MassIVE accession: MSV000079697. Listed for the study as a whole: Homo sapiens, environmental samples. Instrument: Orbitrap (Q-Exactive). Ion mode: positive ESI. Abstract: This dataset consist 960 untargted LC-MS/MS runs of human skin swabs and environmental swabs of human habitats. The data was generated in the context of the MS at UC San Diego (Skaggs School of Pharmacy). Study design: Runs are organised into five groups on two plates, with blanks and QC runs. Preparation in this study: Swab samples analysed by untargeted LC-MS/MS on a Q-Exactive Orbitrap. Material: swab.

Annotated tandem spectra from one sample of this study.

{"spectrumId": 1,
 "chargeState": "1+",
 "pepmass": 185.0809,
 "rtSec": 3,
 "peaks": [[81.0712, 5], [83.0861, 8, "C6H11+"], [85.0289, 8, "C4H5O2+"], [88.0230, 11], [90.9482, 8], [97.0663, 6], [107.0872, 6], [113.9639, 51], [114.9568, 10], [115.9656, 6], [116.9721, 21], [117.9799, 38], [118.9688, 7], [119.9767, 16], [123.0823, 5], [125.0598, 42, "C7H9O2+ loss of C2H4O2"], [126.0649, 5], [131.9760, 31], [132.9687, 6], [139.0407, 5], [153.0545, 100, "C8H9O3+ loss of CH4O"], [154.0622, 30, "C8H10O3+•"], [155.0359, 6], [157.0515, 7], [161.9719, 8], [162.9096, 6], [170.0572, 46, "C8H10O4+•"], [185.0808, 39, "precursor"]]}
-> C9H13O4+; most likely C9H12O4 as [M+H]+. No structure assigned.
Possible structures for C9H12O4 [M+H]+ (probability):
3,4,5-Trimethoxyphenol, COc1cc(O)cc(OC)c1OC 0.11
2,4,5-trimethoxyphenol, COc1cc(OC)c(OC)cc1O 0.06
ubiquinol-0, COc1c(O)cc(C)c(O)c1OC 0.04
not listed 0.79

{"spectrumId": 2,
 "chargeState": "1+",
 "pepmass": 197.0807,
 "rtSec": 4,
 "peaks": [[81.0712, 13], [85.0296, 15], [93.0704, 16, "C7H9+"], [95.0495, 30, "C6H7O+"], [95.0859, 20, "C7H11+"], [99.0455, 15], [100.0770, 15], [109.0651, 26, "C7H9O+ loss of C3H4O3"], [111.0808, 19, "C7H11O+ loss of C3H2O3"], [121.0663, 19], [123.0454, 12], [125.0599, 40, "C7H9O2+ loss of C3H4O2"], [126.9725, 16], [137.0597, 36, "C8H9O2+ loss of C2H4O2"], [137.0975, 13], [139.0755, 22, "C8H11O2+ loss of C2H2O2"], [140.0469, 35, "C7H8O3+•"], [140.9530, 13], [151.0389, 100, "C8H7O3+ loss of C2H6O"], [151.0774, 22], [152.0442, 14], [153.0909, 29], [155.0721, 16], [165.0569, 14], [179.0705, 43, "C10H11O3+ loss of H2O"], [179.1089, 19], [181.0858, 31], [197.0812, 23, "precursor"]]}
-> C10H13O4+; most likely C10H12O4 as [M+H]+. No structure assigned.

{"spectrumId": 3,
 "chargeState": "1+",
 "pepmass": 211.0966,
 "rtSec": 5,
 "peaks": [[81.0712, 14], [88.0768, 12], [93.0712, 13], [95.0505, 20], [95.0861, 39, "C7H11+"], [97.9919, 22], [99.0445, 33, "C5H7O2+"], [105.0339, 62, "C7H5O+"], [107.0868, 19], [109.0650, 21, "C7H9O+"], [109.1014, 36, "C8H13+"], [111.0819, 14], [113.9653, 23], [116.0034, 14], [119.0867, 12], [125.0611, 14], [133.1028, 16], [135.0819, 16], [135.1170, 23], [137.0612, 13], [149.0598, 100, "C9H9O2+ loss of C2H6O2"], [150.0649, 14], [151.0409, 13], [151.0774, 13], [153.0908, 25], [167.0705, 35, "C9H11O3+ loss of C2H4O"], [193.1243, 12], [211.0995, 14]]}
-> C11H15O4+; most likely C11H14O4 as [M+H]+. No structure assigned. Class: Benzene and substituted derivatives.
Possible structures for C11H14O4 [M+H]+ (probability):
2-(2-Hydroxyethoxy)ethyl benzoate, O=C(OCCOCCO)c1ccccc1 0.13
not listed 0.87

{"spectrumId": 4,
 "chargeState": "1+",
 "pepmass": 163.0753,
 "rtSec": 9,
 "peaks": [[95.0496, 5, "C6H7O+ loss of C4H4O"], [103.0546, 5, "C8H7+ loss of C2H4O2"], [105.0338, 100, "C7H5O+ loss of C3H6O"], [106.0371, 8], [123.0806, 4], [131.0492, 16, "C9H7O+ loss of CH4O"], [163.0752, 35, "precursor"]]}
-> Composition C10H11O2+; not identified further.
Possible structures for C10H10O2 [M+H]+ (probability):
Allyl benzoate, C=CCOC(=O)c1ccccc1 0.29
Benzoylacetone, CC(=O)CC(=O)c1ccccc1 0.05
not listed 0.66

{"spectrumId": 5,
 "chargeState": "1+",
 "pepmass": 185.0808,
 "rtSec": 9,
 "peaks": [[81.0704, 6, "C6H9+"], [83.0860, 5, "C6H11+"], [85.0289, 6, "C4H5O2+"], [88.0220, 6], [93.0712, 3], [97.0653, 5, "C6H9O+ loss of C3H4O3"], [107.0870, 4], [109.0661, 3], [110.0377, 5], [121.1027, 3], [123.0818, 4], [125.0598, 39, "C7H9O2+ loss of C2H4O2"], [126.0646, 5], [127.0404, 4], [139.0405, 4], [139.0768, 3], [139.1132, 4], [153.0191, 5], [153.0545, 100, "C8H9O3+ loss of CH4O"], [154.0624, 29, "C8H10O3+•"], [155.0341, 6, "C7H7O4+ loss of C2H6"], [155.0681, 3], [157.0495, 9, "C7H9O4+ loss of C2H4"], [167.1087, 4], [169.0513, 3], [170.0572, 43, "C8H10O4+•"], [171.0608, 5], [185.0807, 39, "precursor"]]}
-> C9H13O4+; most likely C9H12O4 as [M+H]+. No structure assigned. Class: Phenols.

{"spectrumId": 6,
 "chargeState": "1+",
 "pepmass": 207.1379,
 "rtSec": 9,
 "peaks": [[81.0712, 20], [93.0703, 31, "C7H9+"], [95.0505, 33], [95.0859, 42, "C7H11+"], [99.0446, 30, "C5H7O2+"], [107.0859, 38, "C8H11+"], [109.0652, 42, "C7H9O+ loss of C6H10O"], [109.1024, 22], [119.0860, 35, "C9H11+ loss of C4H8O2"], [121.0651, 40, "C8H9O+ loss of C5H10O"], [121.1013, 29], [123.0806, 62], [133.1011, 39], [135.0818, 28], [137.0824, 35], [137.0977, 62], [147.1167, 31, "C11H15+ loss of C2H4O2"], [149.0599, 33, "C9H9O2+ loss of C4H10"], [149.0961, 100], [151.1135, 25], [161.1343, 21], [163.1136, 21], [165.1296, 29], [177.0545, 42], [179.0949, 29], [189.1272, 34, "C13H17O+ loss of H2O"], [191.1454, 27], [207.1376, 93, "precursor"]]}
-> Composition C13H19O2+; not identified further.

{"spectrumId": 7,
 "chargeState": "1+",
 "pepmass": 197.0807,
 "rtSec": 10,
 "peaks": [[81.0706, 14, "C6H9+"], [85.0288, 14, "C4H5O2+"], [93.0712, 18], [95.0496, 33, "C6H7O+"], [95.0859, 15, "C7H11+"], [99.0444, 14, "C5H7O2+ loss of C5H6O2"], [100.0763, 14], [109.0652, 19, "C7H9O+ loss of C3H4O3"], [111.0808, 16, "C7H11O+ loss of C3H2O3"], [113.0824, 21], [123.0441, 14, "C7H7O2+ loss of C3H6O2"], [125.0598, 37, "C7H9O2+ loss of C3H4O2"], [135.0804, 16], [137.0598, 34, "C8H9O2+ loss of C2H4O2"], [137.0838, 37], [139.0751, 24, "C8H11O2+ loss of C2H2O2"], [140.0467, 39, "C7H8O3+•"], [151.0390, 100, "C8H7O3+ loss of C2H6O"], [151.0751, 13, "C9H11O2+ loss of CH2O2"], [152.0422, 13], [153.0911, 27], [155.0707, 15, "C8H11O3+ loss of C2H2O"], [155.0928, 21], [179.0702, 40, "C10H11O3+ loss of H2O"], [179.0948, 38], [179.1083, 13], [181.0858, 33], [197.0836, 17]]}
-> C10H13O4+; most likely C10H12O4 as [M+H]+. No structure assigned.

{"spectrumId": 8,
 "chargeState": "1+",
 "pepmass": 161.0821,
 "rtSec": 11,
 "peaks": [[79.0297, 15, "C4H3N2+ loss of C4H6N2"], [80.0502, 3], [92.0499, 8, "C6H6N+ loss of C2H3N3"], [93.0452, 53, "C5H5N2+ loss of C3H4N2"], [94.0406, 3], [94.0535, 3], [95.0608, 17, "C5H7N2+ loss of C3H2N2"], [96.0448, 21], [105.0339, 35], [107.0606, 6, "C6H7N2+ loss of C2H2N2"], [108.0560, 6, "C5H6N3+ loss of C3H3N"], [111.0556, 10], [119.0605, 18, "C7H7N2+ loss of CH2N2"], [120.0559, 91, "C6H6N3+ loss of C2H3N"], [121.0644, 21, "C6H7N3+•"], [131.0491, 4], [134.0714, 17, "C7H8N3+ loss of HCN"], [136.0502, 4], [161.0822, 100, "precursor"]]}
-> Composition C8H9N4+; not identified further.

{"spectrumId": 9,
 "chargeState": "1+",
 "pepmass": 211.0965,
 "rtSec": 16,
 "peaks": [[81.0705, 27, "C6H9+"], [83.0506, 17], [85.0659, 13], [88.0771, 16], [93.0708, 12, "C7H9+"], [95.0504, 20], [95.0869, 37], [99.0445, 34, "C5H7O2+"], [105.0338, 69, "C7H5O+"], [107.0501, 9, "C7H7O+"], [107.0870, 17], [109.0663, 26], [109.1016, 35, "C8H13+"], [123.0818, 17], [125.0609, 12], [133.1028, 19], [135.0804, 26], [135.1171, 26], [149.0597, 100, "C9H9O2+ loss of C2H6O2"], [150.0634, 10], [151.0771, 19], [151.1138, 15], [153.0556, 12, "C8H9O3+ loss of C3H6O"], [153.0909, 32], [165.0928, 15], [167.0726, 28], [175.1501, 14], [193.0873, 11]]}
-> Composition C11H15O4+; not identified further.

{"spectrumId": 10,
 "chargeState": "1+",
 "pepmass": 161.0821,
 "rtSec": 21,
 "peaks": [[79.0296, 11, "C4H3N2+ loss of C4H6N2"], [92.0499, 9, "C6H6N+ loss of C2H3N3"], [93.0451, 49, "C5H5N2+ loss of C3H4N2"], [94.0408, 3], [94.0475, 3], [95.0608, 16, "C5H7N2+ loss of C3H2N2"], [96.0448, 20], [105.0338, 34], [107.0607, 5, "C6H7N2+ loss of C2H2N2"], [108.0558, 7, "C5H6N3+ loss of C3H3N"], [111.0556, 9], [119.0605, 18, "C7H7N2+ loss of CH2N2"], [120.0558, 80, "C6H6N3+ loss of C2H3N"], [121.0644, 22, "C6H7N3+•"], [131.0492, 3], [134.0712, 16, "C7H8N3+ loss of HCN"], [136.0501, 4], [144.0556, 2], [161.0821, 100, "precursor"]]}
-> Composition C8H9N4+; not identified further.

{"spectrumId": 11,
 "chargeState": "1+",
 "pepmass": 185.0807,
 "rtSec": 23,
 "peaks": [[81.0710, 6], [83.0868, 10], [85.0297, 8], [88.0221, 15], [93.0709, 3], [95.0865, 4], [97.0659, 5, "C6H9O+ loss of C3H4O3"], [97.1024, 8], [99.0452, 3], [107.0866, 6, "C8H11+ loss of CH2O4"], [125.0238, 5, "C6H5O3+ loss of C3H8O"], [125.0597, 36, "C7H9O2+ loss of C2H4O2"], [125.0973, 4], [127.0398, 3], [153.0201, 7], [153.0546, 74, "C8H9O3+ loss of CH4O"], [154.0617, 16, "C8H10O3+•"], [155.0338, 12, "C7H7O4+ loss of C2H6"], [157.0492, 12, "C7H9O4+ loss of C2H4"], [167.1076, 5], [169.0511, 4], [170.0573, 100, "C8H10O4+•"], [171.0629, 9], [185.0812, 28, "precursor"]]}
-> C9H13O4+; most likely C9H12O4 as [M+H]+. No structure assigned. Class: Phenols.

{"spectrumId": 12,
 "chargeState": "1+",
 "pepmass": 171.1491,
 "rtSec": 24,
 "peaks": [[79.0552, 3, "C6H7+ loss of C3H12N2O"], [83.0862, 14, "C6H11+ loss of C3H8N2O"], [89.0714, 72, "C3H9N2O+ loss of C6H10"], [90.0754, 4], [93.0712, 5], [95.0499, 2], [95.0868, 4], [97.1025, 5], [99.0453, 5], [101.0244, 4], [107.0859, 7, "C8H11+ loss of CH8N2O"], [111.0444, 12], [125.0976, 4], [139.0389, 22], [153.0916, 3], [171.1492, 100, "precursor"]]}
-> C9H19N2O+; most likely C9H18N2O as [M+H]+. No structure assigned.
Possible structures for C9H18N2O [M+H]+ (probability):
3-Cyclohexyl-1,1-dimethylurea, CN(C)C(=O)NC1CCCCC1 0.25
1-Cyclohexyl-3-ethylurea, CCNC(=O)NC1CCCCC1 0.05
not listed 0.70

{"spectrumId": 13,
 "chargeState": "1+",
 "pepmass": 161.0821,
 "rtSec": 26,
 "peaks": [[79.0296, 10, "C4H3N2+ loss of C4H6N2"], [80.0508, 3], [92.0498, 6, "C6H6N+ loss of C2H3N3"], [93.0452, 53, "C5H5N2+ loss of C3H4N2"], [94.0405, 4, "C4H4N3+ loss of C4H5N"], [95.0609, 16, "C5H7N2+ loss of C3H2N2"], [96.0449, 21], [105.0339, 42], [105.0711, 3], [107.0607, 4, "C6H7N2+ loss of C2H2N2"], [108.0561, 6, "C5H6N3+ loss of C3H3N"], [110.0615, 3], [111.0556, 8], [119.0606, 17, "C7H7N2+ loss of CH2N2"], [120.0559, 83, "C6H6N3+ loss of C2H3N"], [121.0644, 23, "C6H7N3+•"], [131.0507, 3], [134.0712, 18, "C7H8N3+ loss of HCN"], [136.0521, 3], [144.0572, 3], [161.0822, 100, "precursor"]]}
-> Composition C8H9N4+; not identified further.

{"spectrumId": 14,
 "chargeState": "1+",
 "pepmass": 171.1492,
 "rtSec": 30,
 "peaks": [[79.0555, 3], [81.0711, 2], [83.0501, 3, "C5H7O+ loss of C4H12N2"], [83.0869, 16], [89.0714, 63, "C3H9N2O+ loss of C6H10"], [93.0712, 4], [95.0498, 2], [95.0865, 3, "C7H11+ loss of C2H8N2O"], [97.1026, 4], [99.0453, 4], [101.0246, 2], [107.0871, 5], [111.0444, 10], [111.0817, 3], [125.0609, 3], [125.0980, 5], [139.0389, 18], [153.0929, 3], [171.1491, 100, "precursor"]]}
-> C9H19N2O+; most likely C9H18N2O as [M+H]+. No structure assigned.
Possible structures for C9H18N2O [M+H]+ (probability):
3-Cyclohexyl-1,1-dimethylurea, CN(C)C(=O)NC1CCCCC1 0.25
1-Cyclohexyl-3-ethylurea, CCNC(=O)NC1CCCCC1 0.05
not listed 0.70

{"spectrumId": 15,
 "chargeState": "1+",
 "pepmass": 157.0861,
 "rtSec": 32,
 "peaks": [[83.0497, 18, "C5H7O+ loss of C3H6O2"], [83.0861, 10, "C6H11+ loss of C2H2O3"], [88.9689, 12], [90.9482, 16], [93.0704, 19, "C7H9+ loss of CH2O2 + H2O"], [95.0496, 15, "C6H7O+ loss of C2H6O2"], [95.0860, 12, "C7H11+ loss of CH2O3"], [97.0081, 15], [97.0288, 80, "C5H5O2+ loss of C3H8O"], [97.0652, 100, "C6H9O+ loss of C2H4O2"], [99.0444, 28, "C5H7O2+ loss of C3H6O"], [106.9923, 19], [107.9508, 10], [111.0444, 15, "C6H7O2+ loss of C2H6O"], [111.0807, 73, "C7H11O+ loss of CH2O2"], [113.0600, 10, "C6H9O2+ loss of C2H4O"], [113.0712, 25], [115.0756, 27, "C6H11O2+ loss of C2H2O"], [115.9644, 10], [125.0027, 44], [125.0234, 33], [125.9611, 14], [128.9508, 60], [135.9454, 32], [139.0754, 55, "C8H11O2+ loss of H2O"], [146.9613, 40], [153.9559, 24], [157.0854, 13, "precursor"]]}
-> C8H13O3+; most likely C8H12O3 as [M+H]+. No structure assigned.

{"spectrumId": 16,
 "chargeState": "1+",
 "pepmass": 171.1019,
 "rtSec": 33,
 "peaks": [[79.0549, 30, "C6H7+ loss of C3H8O3"], [81.0705, 56, "C6H9+ loss of C3H6O3"], [83.0498, 43, "C5H7O+ loss of C4H8O2"], [85.0654, 23, "C5H9O+ loss of C4H6O2"], [89.0715, 41], [93.0704, 25, "C7H9+ loss of C2H6O3"], [95.0497, 100, "C6H7O+ loss of C3H8O2"], [97.0653, 47, "C6H9O+ loss of C3H6O2"], [99.0446, 40, "C5H7O2+ loss of C4H8O"], [99.0809, 39, "C6H11O+ loss of C3H4O2"], [100.1126, 92], [107.0859, 32, "C8H11+ loss of CH2O2 + H2O"], [109.0651, 58, "C7H9O+ loss of C2H6O2"], [111.0445, 73, "C6H7O2+ loss of C3H8O"], [111.0808, 79, "C7H11O+ loss of C2H4O2"], [113.0600, 32, "C6H9O2+ loss of C3H6O"], [125.0599, 87, "C7H9O2+ loss of C2H6O"], [125.0963, 41], [127.0757, 49, "C7H11O2+ loss of C2H4O"], [128.1436, 38], [130.9680, 28], [139.0391, 75], [143.1068, 40, "C8H15O2+ loss of CO"], [147.0329, 23], [148.9772, 82], [153.0910, 77], [155.0704, 23, "C8H11O3+ loss of CH4"], [171.1035, 23, "precursor"]]}
-> C9H15O3+; most likely C9H14O3 as [M+H]+. No structure assigned.

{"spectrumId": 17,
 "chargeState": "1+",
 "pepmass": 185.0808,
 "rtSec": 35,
 "peaks": [[79.0548, 19, "C6H7+"], [81.0705, 25, "C6H9+"], [85.0290, 20, "C4H5O2+"], [85.0654, 25, "C5H9O+"], [93.0704, 25, "C7H9+ loss of C2H4O4"], [95.0496, 34, "C6H7O+ loss of C3H6O3"], [97.0653, 26, "C6H9O+ loss of C3H4O3"], [99.0445, 19, "C5H7O2+ loss of C4H6O2"], [102.0917, 100], [107.0859, 16, "C8H11+ loss of CH2O4"], [109.0651, 33, "C7H9O+ loss of C2H4O3"], [111.0808, 26, "C7H11O+ loss of C2H2O3"], [113.0600, 41, "C6H9O2+ loss of C3H4O2"], [116.9723, 17], [117.9800, 31], [121.0650, 36, "C8H9O+ loss of CH2O2 + H2O"], [123.0806, 18], [125.0599, 45, "C7H9O2+ loss of C2H4O2"], [127.0770, 15], [139.0754, 29, "C8H11O2+ loss of CH2O2"], [141.0546, 100, "C7H9O3+ loss of C2H4O"], [141.0910, 16, "C8H13O2+ loss of CO2"], [149.0617, 18], [153.0546, 37, "C8H9O3+ loss of CH4O"], [163.9401, 18], [167.0702, 20, "C9H11O3+ loss of H2O"], [167.1067, 16], [185.0804, 37, "precursor"]]}
-> C9H13O4+; most likely C9H12O4 as [M+H]+. No structure assigned.

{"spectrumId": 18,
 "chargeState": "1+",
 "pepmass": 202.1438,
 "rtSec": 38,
 "peaks": [[81.0703, 5, "C6H9+"], [86.0606, 36, "C4H8NO+"], [86.0970, 20, "C5H12N+"], [87.0445, 7, "C4H7O2+"], [88.0398, 12, "C3H6NO2+"], [88.0762, 11, "C4H10NO+"], [95.0861, 5, "C7H11+"], [97.0653, 9, "C6H9O+"], [98.0606, 5, "C5H8NO+"], [99.0445, 53, "C5H7O2+"], [104.0710, 12, "C4H10NO2+ loss of C6H10O"], [109.0651, 14, "C7H9O+ loss of C3H11NO2"], [111.0809, 6, "C7H11O+ loss of C3H9NO2"], [125.0598, 10, "C7H9O2+ loss of C3H11NO"], [127.0755, 7, "C7H11O2+ loss of C3H9NO"], [128.1435, 6, "C8H18N+ loss of C2H2O3"], [132.1019, 29, "C6H14NO2+ loss of C4H6O"], [139.0754, 8, "C8H11O2+ loss of C2H9NO"], [141.0909, 7, "C8H13O2+ loss of C2H7NO"], [144.1021, 7, "C7H14NO2+ loss of C3H6O"], [155.1064, 6, "C9H15O2+ loss of CH5NO"], [156.1383, 100, "C9H18NO+ loss of CH2O2"], [157.1433, 11], [166.0853, 5], [167.0704, 10], [184.0965, 13], [185.0807, 7], [202.1433, 10, "precursor"]]}
-> C10H20NO3+; most likely C10H19NO3 as [M+H]+. No structure assigned. Class: Carboxylic acids and derivatives.

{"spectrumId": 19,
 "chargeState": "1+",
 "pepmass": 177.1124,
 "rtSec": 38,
 "peaks": [[81.0704, 7, "C6H9+ loss of C2H8O4"], [91.0547, 4], [95.0860, 7, "C7H11+ loss of CH6O4"], [97.0652, 100, "C6H9O+ loss of C2H8O3"], [98.0684, 8], [119.0493, 12], [123.0805, 10], [128.9508, 5], [141.0909, 81, "C8H13O2+ loss of 2 H2O"], [142.0943, 9], [146.9613, 4], [147.0437, 4]]}
-> C8H17O4+; most likely C8H16O4 as [M+H]+. No structure assigned.
Possible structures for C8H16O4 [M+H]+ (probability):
CC(O)C1(O)CCC(O)OC1C (in silico) 0.18
2,3-Dihydropyrenophorolic acid, CC(O)CCC(O)CCC(=O)O 0.04
not listed 0.78

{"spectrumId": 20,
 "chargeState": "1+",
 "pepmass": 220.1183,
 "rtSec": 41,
 "peaks": [[81.0705, 18, "C6H9+"], [85.0289, 19, "C4H5O2+"], [86.0977, 13], [90.0555, 72, "C3H8NO2+"], [95.0496, 21, "C6H7O+"], [95.0607, 15], [104.1075, 15, "C5H14NO+"], [121.0649, 26, "C8H9O+ loss of CH9NO4"], [124.0770, 13], [125.0599, 32, "C7H9O2+ loss of C2H9NO3"], [136.0616, 25], [139.0754, 33, "C8H11O2+ loss of CH7NO3"], [141.0563, 14], [141.0912, 22, "C8H13O2+ loss of CH5NO3"], [143.0704, 33, "C7H11O3+ loss of C2H7NO2"], [149.0617, 17], [157.0495, 28, "C7H9O4+ loss of C2H9NO"], [167.0704, 44, "C9H11O3+ loss of 2 H2O + NH3"], [176.1089, 39], [176.1220, 15], [181.0494, 18], [184.0992, 15], [185.0807, 100, "C9H13O4+ loss of H2O + NH3"], [191.0619, 17], [202.1070, 24, "C9H16NO4+ loss of H2O"], [203.0656, 29], [203.0932, 14], [220.1172, 45, "precursor"]]}
-> C9H18NO5+; most likely C9H17NO5 as [M+H]+. No structure assigned.

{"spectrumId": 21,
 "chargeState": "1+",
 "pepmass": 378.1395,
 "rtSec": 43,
 "peaks": [[85.0289, 12, "C4H5O2+"], [95.0497, 7, "C6H7O+"], [97.0298, 5], [123.0442, 17, "C7H7O2+"], [127.0406, 4], [137.0595, 8, "C8H9O2+"], [140.0468, 49, "C7H8O3+•"], [141.0519, 3], [145.0514, 4], [155.0702, 58, "C8H11O3+"], [156.0738, 6], [180.0893, 5], [181.0491, 9, "C9H9O4+"], [181.0880, 3], [199.0600, 100, "C9H11O5+"], [200.0664, 10]]}
-> [M+NH4]+ of C15H20O10: Glucosyringic acid, COc1cc(C(=O)O)cc(OC)c1OC1OC(CO)C(O)C(O)C1O, or an isomer much like it. Class: Tannins.
Possible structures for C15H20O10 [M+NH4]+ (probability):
Glucosyringic acid, COc1cc(C(=O)O)cc(OC)c1OC1OC(CO)C(O)C(O)C1O 0.40
Benzoic acid + 1O, 2MeO, O-Hex, COc1cc(C(=O)OC2OC(CO)C(O)C(O)C2O)cc(OC)c1O 0.12
not listed 0.48

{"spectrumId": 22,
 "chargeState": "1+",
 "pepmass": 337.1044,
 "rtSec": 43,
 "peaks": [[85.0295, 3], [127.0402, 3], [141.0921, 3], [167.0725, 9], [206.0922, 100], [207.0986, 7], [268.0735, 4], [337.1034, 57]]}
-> Unassigned.
